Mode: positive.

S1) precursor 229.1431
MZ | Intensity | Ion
67.055 | 9 | C5H7+
69.070 | 10 | C5H9+
70.066 | 4 | 
72.081 | 6 | 
79.055 | 5 | C6H7+
81.070 | 29 | C6H9+
83.050 | 5 | C5H7O+
83.086 | 5 | C6H11+
84.082 | 4 | 
86.097 | 8 | 
91.054 | 14 | C7H7+
93.070 | 5 | C7H9+
95.086 | 9 | C7H11+
97.065 | 8 | C6H9O+
105.070 | 21 | C8H9+
106.074 | 3 | 
107.086 | 9 | C8H11+
109.066 | 5 | C7H9O+
109.102 | 3 | 
116.072 | 3 | 
119.086 | 18 | C9H11+
121.101 | 14 | C9H13+
123.117 | 23 | C9H15+
131.087 | 4 | 
133.103 | 7 | 
147.117 | 100 | C11H15+ (CH6O4 lost)
148.120 | 14 | 
157.101 | 20 | C12H13+ (H8O4 lost)
165.128 | 43 | C11H17O+ (CH2O2 + H2O lost)
166.131 | 7 | 
175.112 | 22 | C12H15O+ (3 H2O lost)
186.109 | 3 | 
193.123 | 8 | C12H17O2+ (2 H2O lost)
202.032 | 7 | 
211.136 | 4 | 
229.143 | 79 | precursor
Assignment: Ion formula C12H21O4+; adduct and structure open. RT 3.6 min.

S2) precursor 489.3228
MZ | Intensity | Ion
81.070 | 25 | 
93.070 | 17 | C7H9+
95.086 | 35 | C7H11+
105.070 | 24 | C8H9+
107.086 | 32 | 
109.101 | 20 | C8H13+
119.086 | 41 | C9H11+
121.101 | 21 | C9H13+
131.086 | 30 | C10H11+
133.101 | 40 | C10H13+
135.117 | 19 | C10H15+
145.101 | 43 | C11H13+
147.117 | 29 | C11H15+
157.101 | 30 | C12H13+
159.117 | 65 | C12H15+
161.132 | 100 | C12H17+
162.136 | 13 | 
171.117 | 27 | C13H15+
173.133 | 69 | C13H17+
175.148 | 22 | C13H19+
177.127 | 15 | C12H17O+
185.133 | 24 | C14H17+
187.112 | 14 | C13H15O+
187.148 | 32 | C14H19+
189.128 | 24 | C13H17O+
189.164 | 15 | C14H21+
199.149 | 19 | C15H19+
201.128 | 13 | C14H17O+
201.164 | 14 | C15H21+
205.123 | 14 | 
215.144 | 13 | 
219.138 | 13 | C14H19O2+
229.158 | 17 | C16H21O+
407.295 | 15 | C28H39O2+ (CH6O4 lost)
425.306 | 16 | 
453.300 | 14 | C29H41O4+ (2 H2O lost)
Assignment: Level 3: related to the [M+H-H2O]+ ion of Arjungenin, CC1(C)CCC2(C(=O)O)CCC3(C)C(=CCC4C5(C)CC(O)C(O)C(C)(CO)C5CCC43C)C2C1O, with +O -CH2 (+1.9793 Da). Ion formula C29H45O6+. The scaffold is a hypothesis. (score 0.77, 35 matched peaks). RT 3.7 min.

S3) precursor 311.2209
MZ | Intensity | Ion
55.055 | 12 | C4H7+
67.055 | 31 | C5H7+
69.070 | 20 | C5H9+
79.054 | 18 | C6H7+
81.070 | 52 | C6H9+
83.086 | 17 | C6H11+
91.054 | 14 | C7H7+
93.070 | 31 | C7H9+
95.086 | 46 | C7H11+
97.065 | 13 | C6H9O+
97.101 | 15 | C7H13+
105.070 | 13 | C8H9+
107.086 | 28 | C8H11+
109.101 | 32 | C8H13+
119.087 | 20 | C9H11+
121.101 | 31 | C9H13+
123.044 | 30 | C7H7O2+
123.117 | 13 | C9H15+
131.086 | 15 | C10H11+
133.101 | 25 | C10H13+
135.119 | 17 | 
139.112 | 12 | C9H15O+
145.101 | 16 | C11H13+
147.117 | 20 | C11H15+
149.060 | 35 | C9H9O2+
153.091 | 18 | C9H13O2+
159.117 | 12 | C12H15+
163.075 | 52 | C10H11O2+
167.107 | 18 | C10H15O2+
175.076 | 15 | 
275.169 | 38 | 
275.204 | 71 | 
276.208 | 17 | 
293.179 | 13 | 
293.210 | 100 | C18H29O3+ (H2O lost)
294.213 | 26 | 
Assignment: Ion formula C18H31O4+; adduct and structure open. Class: Fatty Acyls. RT 3.7 min.

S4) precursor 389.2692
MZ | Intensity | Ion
57.070 | 11 | C4H9+
71.086 | 17 | C5H11+
81.070 | 16 | C6H9+
86.097 | 8 | 
93.070 | 10 | C7H9+
95.049 | 7 | C6H7O+
95.085 | 20 | C7H11+
101.061 | 8 | C5H9O2+
105.070 | 10 | C8H9+
107.086 | 15 | C8H11+
109.065 | 12 | C7H9O+
109.101 | 15 | C8H13+
111.081 | 8 | C7H11O+
119.086 | 9 | C9H11+
121.101 | 14 | C9H13+
123.117 | 8 | C9H15+
131.087 | 8 | 
133.101 | 11 | C10H13+
135.117 | 11 | C10H15+
145.101 | 16 | C11H13+
147.117 | 12 | C11H15+
149.023 | 100 | C8H5O3+
157.101 | 12 | C12H13+
159.117 | 19 | C12H15+
167.034 | 10 | C8H7O4+
173.135 | 8 | 
185.132 | 9 | C14H17+
197.136 | 10 | 
211.149 | 8 | C16H19+
335.237 | 16 | C24H31O+ (3 H2O lost)
353.248 | 58 | C24H33O2+ (2 H2O lost)
354.251 | 18 | 
355.263 | 16 | 
371.258 | 65 | C24H35O3+ (H2O lost)
372.260 | 24 | 
389.272 | 14 | precursor
Assignment: Ion formula C24H37O4+; adduct and structure open. RT 3.8 min.

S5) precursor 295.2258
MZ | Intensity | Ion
55.055 | 24 | C4H7+
67.055 | 59 | C5H7+
69.070 | 31 | C5H9+
71.086 | 59 | C5H11+
79.054 | 31 | C6H7+
81.070 | 66 | C6H9+
83.086 | 35 | C6H11+
91.054 | 20 | C7H7+
93.070 | 48 | C7H9+
95.086 | 60 | C7H11+
97.065 | 16 | C6H9O+
97.101 | 44 | C7H13+
99.080 | 54 | C6H11O+
105.070 | 23 | C8H9+
107.086 | 42 | C8H11+
109.101 | 44 | C8H13+
111.080 | 33 | C7H11O+
119.086 | 25 | C9H11+
121.101 | 36 | C9H13+
123.117 | 18 | C9H15+
125.096 | 36 | C8H13O+
133.101 | 32 | C10H13+
135.117 | 32 | C10H15+
145.101 | 22 | C11H13+
147.117 | 32 | C11H15+
149.133 | 24 | C11H17+
151.112 | 48 | C10H15O+
161.132 | 27 | C12H17+
163.112 | 23 | C11H15O+
165.127 | 26 | C11H17O+
179.143 | 19 | C12H19O+
189.112 | 18 | 
277.216 | 100 | C18H29O2+ (H2O lost)
278.219 | 26 | 
279.231 | 36 | 
295.226 | 44 | precursor
Assignment: Ion formula C18H31O3+; adduct and structure open. RT 3.9 min.

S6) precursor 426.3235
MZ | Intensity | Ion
70.065 | 11 | 
81.070 | 15 | C6H9+
86.097 | 9 | 
93.070 | 9 | C7H9+
95.085 | 14 | C7H11+
105.070 | 9 | C8H9+
107.086 | 17 | C8H11+
109.101 | 9 | C8H13+
114.066 | 7 | 
116.071 | 22 | 
119.086 | 12 | C9H11+
121.101 | 14 | C9H13+
133.101 | 13 | C10H13+
135.117 | 9 | C10H15+
145.102 | 10 | C11H13+
147.117 | 13 | C11H15+
159.117 | 14 | C12H15+
161.132 | 15 | C12H17+
175.148 | 7 | C13H19+
177.055 | 9 | C10H9O3+
187.149 | 7 | C14H19+
207.138 | 7 | C13H19O2+
211.149 | 7 | C16H19+
213.164 | 7 | C16H21+
228.048 | 26 | 
231.174 | 7 | C16H23O+
247.169 | 11 | 
261.185 | 12 | 
274.053 | 13 | 
285.069 | 24 | 
313.063 | 14 | 
337.251 | 7 | C24H33O+ (H11NO4 lost)
355.263 | 70 | C24H35O2+ (H9NO3 lost)
356.267 | 24 | 
373.274 | 100 | C24H37O3+ (2 H2O + NH3 lost)
374.277 | 34 | 
Assignment: Ion formula C24H44NO5+; adduct and structure open. Class: Steroids and steroid derivatives. RT 3.9 min.

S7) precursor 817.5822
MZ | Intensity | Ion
81.070 | 9 | C6H9+
93.070 | 4 | 
95.085 | 6 | C7H11+
99.044 | 4 | 
101.060 | 4 | 
105.070 | 5 | C8H9+
107.085 | 5 | C8H11+
109.101 | 6 | C8H13+
119.086 | 5 | C9H11+
121.101 | 6 | C9H13+
133.101 | 6 | C10H13+
135.117 | 7 | C10H15+
145.101 | 7 | C11H13+
147.117 | 11 | C11H15+
149.132 | 6 | C11H17+
159.117 | 27 | C12H15+
161.132 | 15 | C12H17+
173.132 | 9 | C13H17+
175.148 | 5 | C13H19+
181.122 | 5 | C11H17O2+
185.133 | 4 | C14H17+
193.122 | 5 | C12H17O2+
195.138 | 4 | 
199.148 | 6 | C15H19+
207.138 | 5 | C13H19O2+
213.164 | 7 | C16H21+
227.179 | 4 | 
241.195 | 4 | 
255.210 | 4 | 
319.241 | 6 | C24H31+
337.252 | 15 | C24H33O+
338.255 | 4 | 
355.263 | 100 | C24H35O2+
356.266 | 27 | 
373.273 | 44 | C24H37O3+
374.277 | 12 | 
Assignment: Ion formula C48H81O10+; adduct and structure open. RT 4.0 min.
Structure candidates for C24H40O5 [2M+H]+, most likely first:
Muricholic acid, CC(CCC(=O)O)C1CCC2C3C(O)C(O)C4CC(O)CCC4(C)C3CCC12C 0.30
other 0.70

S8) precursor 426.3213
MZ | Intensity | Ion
70.065 | 16 | 
81.070 | 40 | C6H9+
84.081 | 18 | 
86.096 | 22 | 
93.070 | 19 | C7H9+
95.086 | 44 | C7H11+
101.060 | 22 | C5H9O2+
105.070 | 25 | C8H9+
107.086 | 28 | C8H11+
109.101 | 29 | C8H13+
119.086 | 30 | C9H11+
121.065 | 28 | C8H9O+
121.101 | 29 | C9H13+
132.077 | 77 | 
133.103 | 24 | 
135.117 | 25 | C10H15+
136.112 | 25 | 
145.101 | 25 | C11H13+
147.117 | 34 | C11H15+
149.133 | 20 | C11H17+
157.101 | 18 | C12H13+
159.117 | 49 | C12H15+
161.133 | 35 | C12H17+
171.117 | 18 | C13H15+
173.133 | 27 | C13H17+
175.148 | 23 | C13H19+
185.133 | 19 | C14H17+
187.151 | 18 | 
295.232 | 16 | 
336.246 | 15 | 
337.251 | 21 | C24H33O+ (H11NO4 lost)
354.251 | 34 | 
355.263 | 100 | C24H35O2+ (H9NO3 lost)
356.266 | 30 | 
372.268 | 17 | 
373.274 | 53 | C24H37O3+ (2 H2O + NH3 lost)
Assignment: Ion formula C24H44NO5+; adduct and structure open. RT 4.1 min.

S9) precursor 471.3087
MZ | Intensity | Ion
81.070 | 41 | 
93.070 | 31 | C7H9+
95.085 | 89 | C7H11+
105.070 | 28 | C8H9+
107.086 | 60 | C8H11+
109.101 | 40 | C8H13+
119.086 | 52 | C9H11+
121.101 | 65 | C9H13+
131.086 | 22 | C10H11+
133.101 | 55 | C10H13+
135.117 | 34 | C10H15+
137.096 | 19 | 
145.101 | 56 | C11H13+
147.117 | 54 | C11H15+
149.133 | 38 | 
157.103 | 25 | 
159.117 | 62 | C12H15+
161.132 | 48 | C12H17+
163.148 | 66 | C12H19+
171.117 | 25 | C13H15+
173.133 | 73 | C13H17+
175.148 | 74 | C13H19+
185.133 | 29 | C14H17+
187.148 | 100 | C14H19+
189.128 | 19 | C13H17O+
189.164 | 43 | C14H21+
191.143 | 37 | C13H19O+
199.148 | 32 | C15H19+
201.164 | 35 | C15H21+
205.159 | 25 | C14H21O+
213.164 | 19 | 
219.138 | 24 | C14H19O2+
259.169 | 21 | 
407.295 | 36 | 
425.305 | 38 | C28H41O3+ (CH2O2 lost)
453.299 | 30 | C29H41O4+ (H2O lost)
Assignment: Level 3: related to the [M+H-H2O]+ ion of Arjungenin, CC1(C)CCC2(C(=O)O)CCC3(C)C(=CCC4C5(C)CC(O)C(O)C(C)(CO)C5CCC43C)C2C1O, with -CH4 (-16.0313 Da). Ion formula C29H43O5+. The link is tentative. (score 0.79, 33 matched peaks). RT 4.1 min.

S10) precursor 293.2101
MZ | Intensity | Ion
55.055 | 13 | C4H7+
67.055 | 28 | C5H7+
69.070 | 15 | C5H9+
79.054 | 23 | C6H7+
81.070 | 40 | C6H9+
83.086 | 17 | C6H11+
91.054 | 25 | C7H7+
93.070 | 29 | C7H9+
95.049 | 13 | C6H7O+
95.086 | 36 | C7H11+
97.065 | 12 | C6H9O+
105.070 | 24 | C8H9+
107.049 | 11 | C7H7O+
107.086 | 23 | C8H11+
109.101 | 16 | C8H13+
117.070 | 19 | C9H9+
119.086 | 31 | C9H11+
121.065 | 18 | C8H9O+
121.101 | 26 | C9H13+
123.081 | 14 | C8H11O+
131.086 | 23 | C10H11+
133.101 | 33 | C10H13+
135.082 | 14 | 
135.117 | 16 | C10H15+
145.101 | 20 | C11H13+
147.117 | 20 | C11H15+
149.096 | 21 | C10H13O+
151.112 | 23 | C10H15O+
159.119 | 16 | 
161.133 | 12 | C12H17+
163.112 | 19 | C11H15O+
173.133 | 11 | C13H17+
275.200 | 100 | C18H27O2+ (H2O lost)
276.203 | 23 | 
277.215 | 17 | 
293.209 | 16 | precursor
Assignment: Ion formula C18H29O3+; adduct and structure open. RT 4.2 min.

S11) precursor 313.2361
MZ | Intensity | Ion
55.055 | 9 | C4H7+
67.055 | 26 | C5H7+
69.070 | 12 | C5H9+
71.086 | 40 | C5H11+
81.070 | 25 | C6H9+
83.086 | 17 | C6H11+
85.065 | 9 | C5H9O+
93.070 | 23 | C7H9+
95.086 | 23 | C7H11+
97.101 | 18 | C7H13+
99.080 | 40 | C6H11O+
107.086 | 23 | C8H11+
109.101 | 24 | C8H13+
119.086 | 11 | C9H11+
121.101 | 16 | C9H13+
125.098 | 17 | 
127.113 | 14 | 
133.101 | 14 | C10H13+
135.117 | 22 | C10H15+
141.128 | 73 | 
142.133 | 10 | 
145.103 | 9 | 
147.117 | 10 | C11H15+
149.133 | 9 | C11H17+
151.112 | 11 | C10H15O+
153.128 | 10 | C10H17O+
161.132 | 13 | C12H17+
163.112 | 18 | C11H15O+
169.122 | 32 | C10H17O2+
179.143 | 10 | C12H19O+
189.112 | 16 | 
259.205 | 10 | C18H27O+ (3 H2O lost)
277.216 | 73 | C18H29O2+ (2 H2O lost)
278.220 | 18 | 
295.226 | 100 | C18H31O3+ (H2O lost)
296.229 | 23 | 
Assignment: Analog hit: FA 18:2;O | [M+H]+ | delta +15.9949 | +O. Ion C18H33O4+, neutral C18H32O4. The formula is firmer than the structure. RT 4.2 min.

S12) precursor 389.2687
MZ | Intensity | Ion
81.070 | 30 | C6H9+
93.070 | 20 | C7H9+
95.085 | 34 | C7H11+
105.070 | 23 | C8H9+
107.086 | 27 | C8H11+
109.101 | 22 | C8H13+
119.086 | 25 | C9H11+
121.101 | 28 | C9H13+
131.086 | 17 | C10H11+
133.101 | 26 | C10H13+
135.117 | 34 | C10H15+
145.101 | 30 | C11H13+
147.117 | 44 | C11H15+
149.023 | 59 | C8H5O3+
157.101 | 20 | C12H13+
159.117 | 42 | C12H15+
161.132 | 26 | C12H17+
171.117 | 17 | C13H15+
173.133 | 16 | C13H17+
175.112 | 16 | C12H15O+
177.128 | 21 | C12H17O+
189.128 | 30 | C13H17O+
195.139 | 19 | C12H19O2+
197.133 | 18 | C15H17+
211.148 | 16 | C16H19+
215.143 | 16 | C15H19O+
229.159 | 20 | C16H21O+
325.252 | 16 | C23H33O+ (CH2O2 + H2O lost)
335.236 | 73 | C24H31O+ (3 H2O lost)
336.240 | 23 | 
343.263 | 20 | C23H35O2+ (CH2O2 lost)
353.247 | 100 | C24H33O2+ (2 H2O lost)
354.251 | 32 | 
355.263 | 39 | 
371.258 | 42 | C24H35O3+ (H2O lost)
389.268 | 23 | precursor
Assignment: Ion formula C24H37O4+; adduct and structure open. May be an in-source fragment. RT 4.3 min.

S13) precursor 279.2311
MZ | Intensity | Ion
55.055 | 8 | C4H7+
67.055 | 68 | C5H7+
68.058 | 5 | 
69.070 | 12 | C5H9+
79.054 | 10 | C6H7+
81.070 | 99 | C6H9+
82.073 | 6 | 
83.086 | 17 | C6H11+
91.054 | 7 | C7H7+
93.070 | 14 | C7H9+
95.086 | 100 | C7H11+
96.089 | 8 | 
97.065 | 6 | C6H9O+
97.101 | 10 | C7H13+
105.070 | 9 | C8H9+
107.086 | 13 | C8H11+
109.101 | 52 | C8H13+
110.105 | 5 | 
111.080 | 5 | C7H11O+
119.086 | 11 | C9H11+
121.101 | 23 | C9H13+
123.117 | 23 | C9H15+
131.086 | 5 | C10H11+
133.101 | 10 | C10H13+
135.117 | 15 | C10H15+
137.133 | 9 | C10H17+
145.101 | 5 | C11H13+
147.117 | 12 | C11H15+
149.133 | 6 | C11H17+
161.132 | 13 | C12H17+
165.127 | 6 | C11H17O+
173.133 | 4 | 
179.143 | 6 | C12H19O+
243.210 | 5 | C18H27+ (2 H2O lost)
261.221 | 11 | C18H29O+ (H2O lost)
279.231 | 18 | precursor
Assignment: Ion formula C18H31O2+; adduct and structure open. RT 4.3 min.

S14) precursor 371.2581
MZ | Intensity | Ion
81.070 | 25 | C6H9+
86.096 | 14 | 
93.070 | 19 | C7H9+
95.085 | 29 | C7H11+
99.044 | 14 | C5H7O2+
105.070 | 17 | C8H9+
107.086 | 28 | C8H11+
109.101 | 20 | C8H13+
119.086 | 25 | C9H11+
121.101 | 24 | C9H13+
123.080 | 12 | C8H11O+
131.086 | 15 | C10H11+
133.101 | 28 | C10H13+
135.117 | 22 | C10H15+
145.101 | 26 | C11H13+
147.117 | 33 | C11H15+
157.101 | 23 | C12H13+
159.117 | 44 | C12H15+
161.132 | 26 | C12H17+
171.117 | 15 | C13H15+
173.133 | 21 | C13H17+
177.127 | 18 | C12H17O+
185.133 | 17 | C14H17+
195.139 | 14 | C12H19O2+
199.148 | 16 | C15H19+
211.148 | 22 | C16H19+
213.164 | 16 | C16H21+
229.159 | 16 | C16H21O+
247.169 | 13 | C16H23O2+
335.236 | 54 | C24H31O+ (2 H2O lost)
336.240 | 17 | 
337.252 | 18 | 
353.247 | 88 | C24H33O2+ (H2O lost)
354.251 | 29 | 
355.263 | 100 | 
371.258 | 53 | precursor
Assignment: Level 4: C24H35O3+. Co-elutes with S12, which gives this ion as a fragment: possibly formed in the source. RT 4.3 min.

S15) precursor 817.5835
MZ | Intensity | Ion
81.070 | 3 | 
95.086 | 3 | 
105.070 | 3 | 
107.086 | 5 | C8H11+
109.101 | 2 | 
119.086 | 3 | 
121.101 | 3 | 
133.101 | 4 | C10H13+
135.117 | 3 | 
145.101 | 4 | C11H13+
147.117 | 7 | C11H15+
159.117 | 7 | C12H15+
161.132 | 6 | C12H17+
177.127 | 2 | 
185.133 | 3 | 
195.138 | 2 | 
199.149 | 4 | 
207.138 | 2 | 
211.148 | 4 | C16H19+
213.164 | 7 | C16H21+
225.163 | 2 | 
227.143 | 3 | 
227.179 | 3 | 
231.174 | 4 | 
245.153 | 6 | C16H21O2+
247.169 | 8 | C16H23O2+
259.169 | 3 | 
261.184 | 5 | C17H25O2+
319.241 | 4 | C24H31+
337.252 | 6 | C24H33O+
355.263 | 86 | C24H35O2+
356.266 | 28 | 
357.269 | 3 | 
373.274 | 100 | C24H37O3+
374.277 | 33 | 
375.281 | 4 | 
Assignment: Ion formula C48H81O10+; adduct and structure open. RT 4.4 min.
Structure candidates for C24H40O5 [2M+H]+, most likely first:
cholic acid, CC(CCC(=O)O)C1CCC2C3C(O)CC4CC(O)CCC4(C)C3CC(O)C12C 0.30
other 0.70

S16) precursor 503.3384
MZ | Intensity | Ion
81.070 | 29 | C6H9+
93.070 | 22 | C7H9+
95.086 | 61 | C7H11+
105.070 | 24 | C8H9+
107.086 | 46 | C8H11+
109.101 | 37 | C8H13+
119.086 | 53 | C9H11+
121.101 | 43 | C9H13+
131.086 | 18 | C10H11+
133.101 | 36 | C10H13+
135.117 | 27 | C10H15+
145.101 | 58 | C11H13+
147.117 | 42 | C11H15+
149.133 | 19 | C11H17+
157.103 | 18 | 
159.117 | 64 | C12H15+
161.132 | 60 | C12H17+
163.148 | 21 | C12H19+
171.117 | 29 | C13H15+
173.133 | 100 | C13H17+
175.148 | 61 | C13H19+
185.133 | 44 | C14H17+
187.148 | 93 | C14H19+
189.164 | 28 | C14H21+
199.148 | 43 | C15H19+
201.164 | 65 | C15H21+
213.164 | 21 | C16H21+
219.138 | 37 | C14H19O2+
221.154 | 35 | C14H21O2+
233.153 | 63 | 
247.169 | 51 | C16H23O2+
421.311 | 51 | C29H41O2+ (CH6O4 lost)
422.314 | 18 | 
439.322 | 32 | C29H43O3+ (CH2O2 + H2O lost)
449.305 | 26 | 
467.316 | 29 | C30H43O4+ (2 H2O lost)
Assignment: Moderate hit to ilexgeninA, CC1CCC2(C(=O)O)CCC3(C)C(=CCC4C5(C)CCC(O)C(C)(C(=O)O)C5CCC43C)C2C1(C)O; C30H46O6 as [M+H]+. The formula is firmer than the structure. RT 4.4 min.

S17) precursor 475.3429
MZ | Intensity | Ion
81.070 | 28 | C6H9+
93.070 | 17 | C7H9+
95.086 | 57 | C7H11+
105.070 | 21 | C8H9+
107.086 | 41 | C8H11+
109.101 | 36 | C8H13+
119.086 | 54 | C9H11+
121.101 | 37 | C9H13+
131.086 | 19 | C10H11+
133.101 | 35 | C10H13+
135.117 | 23 | C10H15+
145.101 | 52 | C11H13+
147.117 | 43 | C11H15+
149.133 | 29 | C11H17+
159.117 | 45 | C12H15+
161.132 | 45 | C12H17+
163.148 | 36 | C12H19+
171.117 | 18 | C13H15+
173.133 | 81 | C13H17+
175.148 | 75 | C13H19+
177.164 | 17 | C13H21+
185.133 | 28 | C14H17+
187.148 | 100 | C14H19+
188.151 | 18 | 
189.164 | 38 | C14H21+
191.143 | 30 | C13H19O+
193.159 | 26 | C13H21O+
199.148 | 28 | C15H19+
201.164 | 61 | C15H21+
205.159 | 20 | 
219.138 | 18 | C14H19O2+
233.154 | 69 | 
247.169 | 37 | C16H23O2+
393.316 | 26 | C28H41O+ (CH6O4 lost)
421.311 | 23 | C29H41O2+ (3 H2O lost)
439.322 | 24 | C29H43O3+ (2 H2O lost)
Assignment: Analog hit: ilexgeninA | CC1CCC2(C(=O)O)CCC3(C)C(=CCC4C5(C)CCC(O)C(C)(C(=O)O)C5CCC43C)C2C1(C)O | [M+H]+ | delta -27.9949 | -CO. Likely C29H46O5, observed as [M+H]+. The link is tentative. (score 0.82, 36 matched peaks). RT 4.4 min.

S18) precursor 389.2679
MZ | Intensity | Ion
57.070 | 11 | C4H9+
67.055 | 6 | C5H7+
69.070 | 6 | C5H9+
71.086 | 18 | C5H11+
81.070 | 14 | C6H9+
93.070 | 7 | C7H9+
95.086 | 16 | C7H11+
105.070 | 10 | C8H9+
107.086 | 10 | C8H11+
109.101 | 9 | C8H13+
119.086 | 8 | C9H11+
121.103 | 12 | 
131.087 | 7 | 
133.101 | 11 | C10H13+
135.117 | 13 | C10H15+
145.102 | 9 | C11H13+
147.117 | 13 | C11H15+
149.023 | 100 | C8H5O3+
149.133 | 6 | C11H17+
157.101 | 10 | C12H13+
159.117 | 18 | C12H15+
161.132 | 9 | C12H17+
167.034 | 11 | C8H7O4+
173.133 | 7 | C13H17+
175.112 | 8 | C12H15O+
177.127 | 6 | C12H17O+
189.130 | 5 | 
199.149 | 6 | C15H19+
335.236 | 15 | C24H31O+ (3 H2O lost)
353.248 | 30 | C24H33O2+ (2 H2O lost)
354.251 | 11 | 
355.263 | 29 | 
371.258 | 17 | C24H35O3+ (H2O lost)
372.261 | 5 | 
373.273 | 7 | 
389.269 | 24 | precursor
Assignment: Ion formula C24H37O4+; adduct and structure open. RT 4.4 min.

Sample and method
Sample origin: Mus musculus
Acquired on: Q-Exactive
Preparation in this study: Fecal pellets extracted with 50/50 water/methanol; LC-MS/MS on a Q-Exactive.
Extract: 50/50 water/methanol
Medium: high-fat diet
Time: collection 1
Treatment: room air control
Dose: 8 weeks
Latitude and longitude as deposited: 32.84 N, 117.26 W
Material: feces
Setting: On counter
Cage: 4
Genotype: LDLR knockout
Project: Mouse Fecal Metabolites
Keywords: Mouse, Fecal, Feces
